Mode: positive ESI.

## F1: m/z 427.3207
81.0703	99	C6H9+
83.0859	109	C6H11+
95.0856	101	C7H11+
171.0807	568	C12H11O+
173.0964	999	C12H13O+
175.1119	184	C12H15O+
187.1119	377	C13H15O+
191.1069	325	C12H15O2+
267.1748	216	C19H23O+
409.3102	731	C28H41O2+ loss of H2O
Annotation: Ion formula C28H43O3+; adduct and structure open. Confidence 1.00. RT = 6.2 min

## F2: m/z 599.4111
105.0701	406	C8H9+
119.0858	938	C9H11+
121.1014	500	C9H13+
131.0857	480	C10H11+
133.1014	524	C10H13+
145.1014	999	C11H13+
157.1013	479	C12H13+
167.1069	427
171.1174	422	C13H15+
189.1278	486	C13H17O+
Annotation: Level 3: related to the [M+H]+ ion of Antheraxanthin, CC(C=CC=C(C)C=CC1=C(C)CC(O)CC1(C)C)=CC=CC=C(C)C=CC=C(C)C=CC12OC1(C)CC(O)CC2(C)C, with +O -H2 (+13.9793 Da). So [M+H]+ of C40H54O4. The link is tentative. RT = 6.2 min

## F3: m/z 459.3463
81.0702	268	C6H9+
83.0858	999	C6H11+
95.0858	167	C7H11+
109.1014	161	C8H13+
341.2841	558	C24H37O+
395.3326	164	C28H43O+ loss of CH2O2 + H2O
413.3415	258	C28H45O2+ loss of CH2O2
423.3259	301	C29H43O2+ loss of 2 H2O
441.3368	368	C29H45O3+ loss of H2O
459.3506	301	precursor
Annotation: Ion formula C29H47O4+; adduct and structure open. Confidence 0.96. RT = 6.3 min

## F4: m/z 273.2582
81.0702	263	C6H9+
95.0857	555	C7H11+
107.0857	280	C8H11+
109.1014	390	C8H13+
121.1014	308	C9H13+
123.1170	422	C9H15+
135.1171	338	C10H15+
149.1327	566	C11H17+
163.1484	573	C12H19+
273.2581	999	precursor
Annotation: Ion formula C20H33+; adduct and structure open. Confidence 1.00. RT = 6.3 min

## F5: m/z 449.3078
93.0701	759	C7H9+
105.0700	654	C8H9+
107.0858	772	C8H11+
119.0858	999	C9H11+
121.1014	636	C9H13+
131.0858	900	C10H11+
133.1013	799	C10H13+
145.1014	896	C11H13+
149.0125	700
157.1016	715	C12H13+
Annotation: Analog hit: cholic acid | CC(CCC(=O)O)C1CCC2C3C(O)CC4CC(O)CCC4(C)C3CC(O)C12C | [M+H-2H2O]+ | delta +76.0313 | +C6H4. That gives C30H41O3+. Treat the relationship as a lead only. RT = 6.3 min

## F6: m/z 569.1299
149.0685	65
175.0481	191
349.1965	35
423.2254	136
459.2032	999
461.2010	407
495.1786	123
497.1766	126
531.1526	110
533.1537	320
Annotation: No confident match or formula. RT = 6.3 min

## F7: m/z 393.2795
93.0700	884	C7H9+
95.0493	597	C6H7O+
95.0856	600	C7H11+
105.0700	671	C8H9+
107.0858	616	C8H11+
119.0857	947	C9H11+
133.1013	625	C10H13+
145.1014	999	C11H13+
157.1015	792	C12H13+
159.1171	766	C12H15+
Annotation: Ion C27H37O2+, likely [M+H]+ of C27H36O2; structure open. Likely class: Prenol lipids. Confidence 0.75. RT = 6.3 min.
Possible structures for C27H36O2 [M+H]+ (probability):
- 34% 3-hydroxy-10'-apo-alpha-carotenal, CC(C=CC=O)=CC=CC=C(C)C=CC=C(C)C=CC1C(C)=CC(O)CC1(C)C
- 66% other

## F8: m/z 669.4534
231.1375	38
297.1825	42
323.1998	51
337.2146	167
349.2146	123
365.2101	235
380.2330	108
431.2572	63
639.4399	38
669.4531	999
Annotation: No annotation. RT = 6.4 min

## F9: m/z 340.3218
81.0702	711	C6H9+
83.0858	877	C6H11+
95.0857	592	C7H11+
97.1014	999	C7H13+
109.1010	404	C8H13+
111.1169	541	C8H15+
123.1170	326	C9H15+
141.1278	416	C9H17O+
305.2843	395	C21H37O+ loss of H2O + NH3
340.3226	497	precursor
Annotation: Ion formula C21H42NO2+; adduct and structure open. Confidence 0.99. RT = 6.4 min

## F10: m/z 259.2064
119.0858	374	C9H11+
123.1169	189	C9H15+
133.1015	221	C10H13+
135.0804	230	C9H11O+
145.1014	196	C11H13+
159.1170	235	C12H15+
161.1327	246	C12H17+ loss of C6H10O
175.1485	999	C13H19+ loss of C5H8O
201.1643	266	C15H21+ loss of C3H6O
259.2063	395	precursor
Annotation: Ion formula C18H27O+; adduct and structure open. Confidence 1.00. RT = 6.5 min

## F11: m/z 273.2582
81.0702	446	C6H9+
95.0857	675	C7H11+
107.0856	349	C8H11+
109.1013	516	C8H13+
121.1014	447	C9H13+
135.1171	311	C10H15+
149.1328	521	C11H17+
163.1483	795	C12H19+
177.1641	324	C13H21+ loss of C7H12
273.2582	999	precursor
Annotation: Ion formula C20H33+; adduct and structure open. Confidence 1.00. RT = 6.6 min

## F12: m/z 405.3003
95.0855	395	C7H11+
119.0858	295	C9H11+
131.0858	467	C10H11+
133.1017	456	C10H13+
145.1013	416	C11H13+
169.1021	305	C13H13+
271.2430	355	C20H31+
295.2427	711	C22H31+
313.2527	999	C22H33O+ loss of C3H8O3
405.2990	712	precursor
Annotation: Ion formula C25H41O4+; adduct and structure open. Confidence 0.94. RT = 6.6 min

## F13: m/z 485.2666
75.9013	11
110.1245	11
203.0684	124	C7H16KO4+
231.2281	12
442.3744	15
485.2666	999	precursor
Annotation: Ion formula C27H42KO5+; adduct and structure open. Another ion of the same compound would help confirm this. Confidence 0.92. RT = 6.7 min

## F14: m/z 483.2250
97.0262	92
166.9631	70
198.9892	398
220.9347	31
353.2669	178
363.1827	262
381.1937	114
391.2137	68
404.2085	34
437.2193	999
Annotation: Unknown. RT = 6.7 min

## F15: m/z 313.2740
81.0702	132	C6H9+
83.0858	109	C6H11+
85.1014	187	C6H13+
95.0857	197	C7H11+
97.1013	66	C7H13+
109.1014	119	C8H13+
123.1171	51	C9H15+
239.2372	40	C16H31O+ loss of C3H6O2
257.2481	66	C16H33O2+ loss of C3H4O
313.2743	999	precursor
Annotation: Ion formula C19H37O3+; adduct and structure open. Confidence 1.00. RT = 6.7 min

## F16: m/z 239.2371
81.0702	553	C6H9+
83.0858	376	C6H11+
85.1014	515	C6H13+
89.0600	177
95.0857	999	C7H11+
97.1013	133	C7H13+
109.1015	376	C8H13+
123.1169	118	C9H15+
133.0350	67
156.0506	143
Annotation: Ion formula C16H31O+; adduct and structure open. Confidence 1.00. RT = 6.8 min

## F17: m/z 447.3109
81.0701	79	C6H9+
95.0857	740	C7H11+
109.1013	98	C8H13+
123.1170	61	C9H15+
145.1012	57	C11H13+
191.1069	87	C12H15O2+
207.2111	101	C15H27+
257.2264	75	C19H29+
303.2323	999	C20H31O2+
321.2432	112	C20H33O3+
Annotation: Ion formula C27H43O5+; adduct and structure open. Confidence 0.96. RT = 6.8 min

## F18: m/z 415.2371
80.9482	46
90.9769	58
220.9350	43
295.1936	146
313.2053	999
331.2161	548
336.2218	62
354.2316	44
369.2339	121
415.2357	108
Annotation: No annotation. RT = 6.8 min

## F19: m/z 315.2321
83.0858	108	C6H11+
93.0701	124	C7H9+
95.0855	79	C7H11+
105.0337	75	C7H5O+
107.0855	124	C8H11+
121.1015	68	C9H13+
149.0600	356	C9H9O2+
149.1326	180	C11H17+
191.1071	61	C12H15O2+
315.2325	999	precursor
Annotation: Ion formula C21H31O2+; adduct and structure open. Confidence 0.99. RT = 6.8 min

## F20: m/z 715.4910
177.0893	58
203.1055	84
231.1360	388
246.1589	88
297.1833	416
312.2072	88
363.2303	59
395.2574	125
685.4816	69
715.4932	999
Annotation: Unknown. RT = 6.8 min

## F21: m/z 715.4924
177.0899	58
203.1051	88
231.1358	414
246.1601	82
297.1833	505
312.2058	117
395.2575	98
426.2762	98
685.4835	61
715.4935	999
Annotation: No confident match or formula. RT = 6.8 min

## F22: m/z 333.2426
81.0701	223	C6H9+
83.0856	270	C6H11+
93.0700	287	C7H9+
95.0858	290	C7H11+
107.0855	329	C8H11+
121.1012	273	C9H13+
149.1329	999	C11H17+
191.1071	327	C12H15O2+
219.2108	239	C16H27+
315.2328	613	C21H31O2+ loss of H2O
Annotation: Ion formula C21H33O3+; adduct and structure open. Confidence 1.00. RT = 6.8 min.
Possible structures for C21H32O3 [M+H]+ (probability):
- 32% Demethylincisterol A3, CC(C)C(C)C=CC(C)C1CCC2C3=CC(=O)OC3(O)CCC21C
- 5% Fusariumin C, CCC(C)C(C)C=CC(C)C1CCC2=C(C(=O)O)C(=O)CCC21C
- 63% other

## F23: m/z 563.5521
81.0702	192	C6H9+
83.0857	279	C6H11+
95.0856	167	C7H11+
97.1012	245	C7H13+
111.1171	158	C8H15+
121.1014	157	C9H13+
135.1172	144	C10H15+
247.2418	281	C18H31+
265.2524	327	C18H33O+
282.2797	999	C18H36NO+
Annotation: Ion formula C36H71N2O2+; adduct and structure open. Likely class: Fatty Acyls. Confidence 1.00. RT = 6.8 min

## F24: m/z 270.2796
85.1015	22	C6H13+
85.9687	12
112.1198	13
158.1541	239	C9H20NO+
181.9239	12
229.2358	24
270.2796	999	precursor
Annotation: Ion formula C17H36NO+; adduct and structure open. Confidence 0.99. RT = 6.9 min

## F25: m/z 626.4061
107.0493	74	C7H7O+
133.0650	118	C9H9O+
135.0806	999	C9H11O+
163.1124	56	C11H15O+
173.0963	157	C12H13O+
191.1070	48	C12H15O2+
253.1440	42	C14H21O4+
285.1490	455	C18H21O3+
309.2065	91	C18H29O4+
341.2118	719	C22H29O3+
Annotation: Ion C37H56NO7+, likely [M+NH4]+ of C37H52O7; structure open. Likely class: Benzene and substituted derivatives. Confidence 0.95. RT = 6.9 min

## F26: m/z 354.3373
81.0702	553	C6H9+
83.0858	808	C6H11+
95.0857	537	C7H11+
97.1013	999	C7H13+
109.1014	361	C8H13+
111.1170	572	C8H15+
123.1170	281	C9H15+
141.1275	269	C9H17O+
319.3000	419	C22H39O+ loss of H2O + NH3
354.3372	388	precursor
Annotation: Ion formula C22H44NO2+; adduct and structure open. Confidence 0.96. RT = 6.9 min

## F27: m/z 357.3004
81.0702	731	C6H9+
83.0858	635	C6H11+
95.0857	857	C7H11+
97.1013	569	C7H13+
109.1013	521	C8H13+
121.1013	839	C9H13+
135.1169	757	C10H15+
247.2424	683	C18H31+
265.2530	988	C18H33O+ loss of C3H8O3
339.2899	999	C21H39O3+ loss of H2O
Annotation: [M+H]+ of MG 18:1, C21H40O4; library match, given at the level the spectrum supports. Double-bond position and branching are not determined. RT = 6.9 min

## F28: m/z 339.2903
81.0702	425	C6H9+
83.0858	473	C6H11+
95.0857	566	C7H11+
97.1015	317	C7H13+
109.1015	288	C8H13+
121.1014	359	C9H13+
135.1170	317	C10H15+
247.2427	176	C18H31+ loss of C3H8O3
265.2530	328	C18H33O+ loss of C3H6O2
339.2907	999	precursor
Annotation: Ion formula C21H39O3+; adduct and structure open. Confidence 1.00. Possibly an in-source product of F27. RT = 6.9 min

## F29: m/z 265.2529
81.0702	356	C6H9+
83.0858	356	C6H11+
93.0698	177	C7H9+
95.0855	350	C7H11+
97.1014	279	C7H13+
109.1013	252	C8H13+
121.1012	333	C9H13+
135.1171	330	C10H15+
247.2425	278	C18H31+ loss of H2O
265.2531	999	precursor
Annotation: Ion formula C18H33O+; adduct and structure open. Likely class: Fatty Acyls. Confidence 1.00. Possibly an in-source product of F27. RT = 7.0 min

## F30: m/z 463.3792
83.0496	277	C5H7O+
95.0857	147	C7H11+
109.1012	145	C8H13+
121.0649	234	C8H9O+
127.0755	116	C7H11O2+
137.0962	198	C9H13O+
139.0755	260	C8H11O2+
181.0860	167	C10H13O3+
445.3681	999	C29H49O3+ loss of H2O
463.3798	879	precursor
Annotation: Ion formula C29H51O4+; adduct and structure open. Confidence 0.98. RT = 7.0 min

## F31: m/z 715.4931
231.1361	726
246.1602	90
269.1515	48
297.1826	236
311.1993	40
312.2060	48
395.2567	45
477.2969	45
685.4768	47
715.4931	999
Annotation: No annotation. RT = 7.0 min

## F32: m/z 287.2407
82.9452	75
83.0858	802	C6H11+
85.1015	156	C6H13+
90.9766	31
95.0857	43	C7H11+
97.1014	999	C7H13+
111.1170	497	C8H15+
125.1326	77	C9H17+
204.7655	32
287.2390	93	precursor
Annotation: Ion C17H35OS+, likely [M+H]+ of C17H34OS; structure open. Confidence 0.84. RT = 7.0 min

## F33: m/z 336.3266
81.0702	839	C6H9+
83.0858	598	C6H11+
95.0857	999	C7H11+
97.1013	454	C7H13+
109.1016	647	C8H13+
121.1012	389	C9H13+
123.1170	385	C9H15+
301.2903	539	C22H37+ loss of H2O + NH3
319.3003	990	C22H39O+ loss of NH3
336.3256	528	precursor
Annotation: Ion formula C22H42NO+; adduct and structure open. Confidence 0.99. RT = 7.1 min

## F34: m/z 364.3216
95.0858	50	C7H11+
126.0912	58	C7H12NO+
152.1072	78	C9H14NO+
166.1231	167	C10H16NO+
180.1387	175	C11H18NO+
194.1543	126	C12H20NO+
206.1548	51	C13H20NO+
208.1698	74	C13H22NO+
346.3111	999	C23H40NO+ loss of H2O
364.3224	208	precursor
Annotation: Ion formula C23H42NO2+; adduct and structure open. Confidence 1.00. RT = 7.1 min

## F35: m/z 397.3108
81.0702	93	C6H9+
95.0855	131	C7H11+
109.1015	212	C8H13+
165.1642	100	C12H21+
173.0963	61	C12H13O+
201.1277	66	C14H17O+
227.1438	96	C16H19O+
245.1541	132	C16H21O2+
379.3032	69
397.3111	999	precursor
Annotation: Ion formula C27H41O2+; adduct and structure open. Confidence 0.92. RT = 7.1 min.
Possible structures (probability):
- 11% CC(C)=CCCC(C)C1CCC2C1(C)CCC1C23C=CC2(CC(O)CCC12C)OO3 as [M+H-H2O]+
- 4% CC(C)=CCCC(C)C1CCC2C3=CC(=O)C4CC(=O)CCC4(C)C3CCC21C as [M+H]+ (in silico)
- 85% other

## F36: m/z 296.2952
81.0701	57	C6H9+
83.0857	135	C6H11+
95.0855	78	C7H11+
97.1012	124	C7H13+
100.0757	119	C5H10NO+
111.1168	78	C8H15+
114.0915	131	C6H12NO+
128.1068	126	C7H14NO+
254.2841	59	C17H36N+ loss of C2H2O
296.2953	999	precursor
Annotation: Ion C19H38NO+, likely [M+H]+ of C19H37NO; structure open. Confidence 0.76. RT = 7.2 min

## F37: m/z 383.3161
81.0702	917	C6H9+
83.0858	317	C6H11+
95.0857	999	C7H11+
109.1013	669	C8H13+
121.1013	560	C9H13+
123.1169	411	C9H15+
135.1168	360	C10H15+
273.2581	502	C20H33+
291.2682	648	C20H35O+ loss of C3H8O3
365.3054	395	C23H41O3+ loss of H2O
Annotation: Ion C23H43O4+, likely [M+H]+ of C23H42O4; structure open. Confidence 0.91. RT = 7.2 min

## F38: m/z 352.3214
152.1071	41	C9H14NO+
166.1228	82	C10H16NO+
180.1384	122	C11H18NO+
194.1540	101	C12H20NO+
208.1698	64	C13H22NO+
222.1852	37
250.2167	33
264.2322	43	C17H30NO+ loss of C5H12O
334.3108	999	C22H40NO+ loss of H2O
352.3213	160	precursor
Annotation: Ion C22H42NO2+, likely [M+H]+ of C22H41NO2; structure open. Confidence 0.96. RT = 7.2 min

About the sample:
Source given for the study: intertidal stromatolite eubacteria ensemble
Mass spectrometer: Q Exactive
Preparation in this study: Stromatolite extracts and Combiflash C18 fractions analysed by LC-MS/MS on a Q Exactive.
Study design: Stromatolite samples from an intertidal pool were profiled by LC-MS/MS for natural products. Four subsamples (flags) were extracted, and one bulk extract was separated into C18 flash chromatography fractions.
Setting: intertidal pool
Data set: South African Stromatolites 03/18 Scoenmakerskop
